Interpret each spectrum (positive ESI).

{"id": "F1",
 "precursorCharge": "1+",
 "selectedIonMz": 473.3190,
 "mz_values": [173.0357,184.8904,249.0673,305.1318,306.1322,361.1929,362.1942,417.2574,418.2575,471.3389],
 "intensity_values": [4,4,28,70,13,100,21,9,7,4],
 "label": ["","","C13H14O3P+","C17H22O3P+ loss of C12H24","","C21H30O3P+ loss of C8H16","","C25H38O3P+ loss of C4H8","",""]}
Annotation: Likely formula C29H45O3P ([M+H]+, ion C29H46O3P+). Class: Benzene and substituted derivatives. tR 9.7 min.
Candidates for C29H45O3P [M+H]+, with the chance of each: CC(C)(C)c1ccc(OP(C)(=O)Oc2ccc(C(C)(C)C)cc2C(C)(C)C)c(C(C)(C)C)c1 25%; bis(2,4-ditert-butylphenyl) methyl phosphite, COP(Oc1ccc(C(C)(C)C)cc1C(C)(C)C)Oc1ccc(C(C)(C)C)cc1C(C)(C)C 14%; Cc1cc(C(C)(C)C)c(OP(O)Oc2ccc(C(C)(C)C)cc2C(C)(C)C)c(C(C)(C)C)c1 11%; something else 50%

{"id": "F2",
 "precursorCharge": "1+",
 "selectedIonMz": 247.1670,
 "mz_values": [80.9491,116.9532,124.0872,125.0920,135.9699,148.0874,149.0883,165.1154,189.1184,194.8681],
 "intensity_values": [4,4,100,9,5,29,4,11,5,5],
 "label": ["","","C6H10N3+ loss of C6H9N3","","","C8H10N3+ loss of C4H9N3","","","",""]}
Annotation: The ion is C12H19N6+. Another ion of the same compound would help confirm this. tR 11.2 min.

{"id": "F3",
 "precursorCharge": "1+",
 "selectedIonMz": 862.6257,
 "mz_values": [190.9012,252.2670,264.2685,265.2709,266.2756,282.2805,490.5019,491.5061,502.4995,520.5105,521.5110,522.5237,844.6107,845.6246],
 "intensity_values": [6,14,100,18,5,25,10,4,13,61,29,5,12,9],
 "label": ["","","C18H34N+","","","C18H36NO+","","","C34H64NO+","C34H66NO2+","","C34H68NO2+","",""]}
Annotation: [M+H]+ of Hex2Cer 18:1;O2/16:0, C46H87NO13; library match, given at the level the spectrum supports. (dihexosylceramide). tR 10.0 min.

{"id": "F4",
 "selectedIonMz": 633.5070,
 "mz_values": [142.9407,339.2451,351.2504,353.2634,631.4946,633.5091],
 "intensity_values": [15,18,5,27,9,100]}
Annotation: No confident match or formula. tR 10.5 min.

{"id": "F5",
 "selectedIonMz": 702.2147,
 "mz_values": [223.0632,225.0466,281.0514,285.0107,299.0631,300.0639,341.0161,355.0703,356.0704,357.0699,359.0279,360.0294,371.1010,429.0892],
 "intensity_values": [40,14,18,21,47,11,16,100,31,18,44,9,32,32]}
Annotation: Unassigned. tR 10.0 min.

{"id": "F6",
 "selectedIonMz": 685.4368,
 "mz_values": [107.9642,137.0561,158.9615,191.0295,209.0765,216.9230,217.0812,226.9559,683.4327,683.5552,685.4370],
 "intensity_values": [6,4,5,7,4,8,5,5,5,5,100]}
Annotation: Unknown. tR 12.2 min.

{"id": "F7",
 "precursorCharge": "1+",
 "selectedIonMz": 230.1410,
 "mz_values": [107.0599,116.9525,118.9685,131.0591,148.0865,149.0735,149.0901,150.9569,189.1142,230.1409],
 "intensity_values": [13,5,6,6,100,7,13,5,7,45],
 "label": ["C6H7N2+ loss of C6H9N3","","","","C8H10N3+ loss of C4H6N2","","","","C10H13N4+ loss of C2H3N","C12H16N5+ precursor"]}
Annotation: Likely formula C12H15N5 ([M+H]+, ion C12H16N5+). tR 11.2 min.
Candidates for C12H15N5 [M+H]+, with the chance of each: Cc1cc(Nc2cc(C)nc(C)n2)nc(C)n1 32%; something else 68%

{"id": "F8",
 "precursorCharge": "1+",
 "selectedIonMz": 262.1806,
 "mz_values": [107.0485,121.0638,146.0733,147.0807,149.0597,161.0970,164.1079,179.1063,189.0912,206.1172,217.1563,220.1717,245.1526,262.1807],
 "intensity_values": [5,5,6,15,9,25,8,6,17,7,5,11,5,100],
 "label": ["C7H7O+ loss of C9H17NO","","C10H10O+•","C10H11O+ loss of C6H13NO","C9H9O2+ loss of C7H15N","C11H13O+ loss of C5H11NO","C10H14NO+ loss of C6H10O","C11H15O2+ loss of C5H9N","C12H13O2+ loss of C4H11N","C12H16NO2+ loss of C4H8","","","","C16H24NO2+ precursor"]}
Annotation: The ion is C16H24NO2+. tR 13.1 min.

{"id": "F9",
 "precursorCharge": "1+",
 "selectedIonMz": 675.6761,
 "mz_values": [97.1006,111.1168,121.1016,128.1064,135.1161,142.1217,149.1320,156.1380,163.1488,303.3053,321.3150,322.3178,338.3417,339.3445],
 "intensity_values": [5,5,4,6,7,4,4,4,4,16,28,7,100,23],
 "label": ["C7H13+","C8H15+","","C7H14NO+","C10H15+","","C11H17+","C9H18NO+","C12H19+","C22H39+","C22H41O+","","C22H44NO+",""]}
Annotation: The ion is C44H87N2O2+. Class: Fatty Acyls. tR 9.7 min.

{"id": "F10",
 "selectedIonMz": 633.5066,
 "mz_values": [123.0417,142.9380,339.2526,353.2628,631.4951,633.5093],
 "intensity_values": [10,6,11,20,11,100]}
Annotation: Unassigned. tR 10.6 min.

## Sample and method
Sample origin: Homo sapiens
Instrument: maXis
Study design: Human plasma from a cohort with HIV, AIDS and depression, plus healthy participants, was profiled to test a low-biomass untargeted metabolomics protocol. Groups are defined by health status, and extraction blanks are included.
This injection: material: blood plasma; rerun: yes; method: C18 reverse phase, positive ESI, Bruker maXis Impact HD; clinical group: HIV infection; extract: ethanol-water (9:1)
Dataset: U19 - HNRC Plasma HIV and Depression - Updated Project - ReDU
